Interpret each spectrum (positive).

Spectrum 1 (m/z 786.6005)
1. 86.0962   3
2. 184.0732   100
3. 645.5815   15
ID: The ion is C44H85NO8P+. Likely class: Glycerophospholipids. (p = 1.00). It comes off at 1002 s. CE 30.
Annotated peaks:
m/z 184.0732 C5H15NO4P+
m/z 645.5815 C42H77O4+

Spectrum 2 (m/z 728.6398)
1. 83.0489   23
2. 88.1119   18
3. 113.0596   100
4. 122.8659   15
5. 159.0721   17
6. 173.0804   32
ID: Tentative composition C43H86NO7+. (p = 0.57). It comes off at 1002 s. CE 30.
Annotated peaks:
m/z 83.0489 C5H7O+
m/z 88.1119 C5H14N+
m/z 113.0596 C6H9O2+
m/z 173.0804 C8H13O4+

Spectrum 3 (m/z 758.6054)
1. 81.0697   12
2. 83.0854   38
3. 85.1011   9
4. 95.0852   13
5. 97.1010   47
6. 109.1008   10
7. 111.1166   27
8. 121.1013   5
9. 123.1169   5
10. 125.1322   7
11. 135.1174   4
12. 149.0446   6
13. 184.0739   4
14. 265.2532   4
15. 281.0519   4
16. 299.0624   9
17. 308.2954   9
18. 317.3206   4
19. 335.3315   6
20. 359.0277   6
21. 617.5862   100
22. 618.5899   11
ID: The ion is C43H85NO7P+. Likely class: Glycerophospholipids. (p = 0.98). It comes off at 1002 s. CE 30.
Annotated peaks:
m/z 81.0697 C6H9+
m/z 83.0854 C6H11+
m/z 85.1011 C6H13+
m/z 95.0852 C7H11+
m/z 97.1010 C7H13+
m/z 109.1008 C8H13+
m/z 111.1166 C8H15+
m/z 121.1013 C9H13+
m/z 123.1169 C9H15+
m/z 125.1322 C9H17+
m/z 184.0739 C5H15NO4P+
m/z 617.5862 C41H77O3+

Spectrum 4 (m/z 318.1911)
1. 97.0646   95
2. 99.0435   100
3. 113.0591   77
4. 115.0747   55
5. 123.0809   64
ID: The ion is C15H28NO6+. (p = 0.94). It comes off at 1002 s. CE 30.
Annotated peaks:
m/z 97.0646 C6H9O+
m/z 99.0435 C5H7O2+
m/z 113.0591 C6H9O2+
m/z 115.0747 C6H11O2+
m/z 123.0809 C8H11O+

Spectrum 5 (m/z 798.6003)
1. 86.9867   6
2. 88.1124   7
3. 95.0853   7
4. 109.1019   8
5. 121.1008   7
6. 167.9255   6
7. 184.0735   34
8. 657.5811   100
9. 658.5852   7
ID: The ion is C45H85NO8P+. Likely class: Glycerophospholipids. (p = 0.99). It comes off at 1002 s. CE 30.
Annotated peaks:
m/z 88.1124 C5H14N+
m/z 95.0853 C7H11+
m/z 109.1019 C8H13+
m/z 121.1008 C9H13+
m/z 184.0735 C5H15NO4P+
m/z 657.5811 C43H77O4+

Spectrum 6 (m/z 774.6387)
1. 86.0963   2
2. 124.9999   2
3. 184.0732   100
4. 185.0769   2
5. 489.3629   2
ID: ether phosphatidylcholine; PC O-36:1; C44H88NO7P; [M+H]+. Sum composition; the individual chains are not resolved. It comes off at 1003 s. CE 30.
Annotated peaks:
m/z 184.0732 C5H15NO4P+

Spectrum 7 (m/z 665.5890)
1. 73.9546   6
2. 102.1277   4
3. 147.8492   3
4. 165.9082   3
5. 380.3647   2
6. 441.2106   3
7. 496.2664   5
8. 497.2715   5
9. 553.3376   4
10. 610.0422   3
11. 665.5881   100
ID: Unassigned. It comes off at 1003 s. CE 30.

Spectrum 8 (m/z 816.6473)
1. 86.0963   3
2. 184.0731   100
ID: Ion C46H91NO8P+, likely [M+H]+ of C46H90NO8P; structure open. Likely class: Glycerophospholipids. (p = 0.99). It comes off at 1004 s. CE 30.
Annotated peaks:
m/z 184.0731 C5H15NO4P+

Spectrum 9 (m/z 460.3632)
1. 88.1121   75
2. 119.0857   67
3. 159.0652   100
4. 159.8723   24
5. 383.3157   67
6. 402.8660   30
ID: The ion is C25H50NO6+. (p = 0.96). It comes off at 1004 s. CE 30.
Annotated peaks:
m/z 119.0857 C9H11+
m/z 159.0652 C7H11O4+
m/z 383.3157 C23H43O4+ loss of C2H7NO2

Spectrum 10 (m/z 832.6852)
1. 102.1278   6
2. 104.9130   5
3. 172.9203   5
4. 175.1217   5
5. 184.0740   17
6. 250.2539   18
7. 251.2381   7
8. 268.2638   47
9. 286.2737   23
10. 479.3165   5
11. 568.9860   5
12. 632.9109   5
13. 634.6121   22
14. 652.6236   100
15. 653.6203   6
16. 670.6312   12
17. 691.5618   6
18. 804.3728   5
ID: Ion C47H94NO10+, likely [M+H]+ of C47H93NO10; structure open. Likely class: Sphingolipids. (p = 0.98). It comes off at 1004 s. CE 30.
Annotated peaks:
m/z 102.1278 C6H16N+
m/z 268.2638 C17H34NO+
m/z 286.2737 C17H36NO2+
m/z 634.6121 C41H80NO3+
m/z 652.6236 C41H82NO4+
m/z 653.6203 C45H81O2+
m/z 670.6312 C41H84NO5+

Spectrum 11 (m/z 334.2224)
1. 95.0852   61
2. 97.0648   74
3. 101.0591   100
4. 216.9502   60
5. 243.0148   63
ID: The ion is C16H32NO6+. (p = 0.91). It comes off at 1004 s. CE 30.
Annotated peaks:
m/z 95.0852 C7H11+
m/z 97.0648 C6H9O+
m/z 101.0591 C5H9O2+

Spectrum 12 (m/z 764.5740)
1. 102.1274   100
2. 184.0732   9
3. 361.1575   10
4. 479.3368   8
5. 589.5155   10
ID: Unknown. It comes off at 1004 s. CE 30.

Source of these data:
Source: Caenorhabditis elegans
Acquired on: Thermo Orbitrap ID-X Tribrid
Study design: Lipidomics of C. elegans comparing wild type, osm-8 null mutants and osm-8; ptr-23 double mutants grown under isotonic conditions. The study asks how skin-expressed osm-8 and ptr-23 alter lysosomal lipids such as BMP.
Sample: material: whole worms (day 1 adults); time: day 1 adult; genotype: wild type; method: positive mode lipidomics, C18; medium: NGM plates with OP50, 51 mM NaCl
Title: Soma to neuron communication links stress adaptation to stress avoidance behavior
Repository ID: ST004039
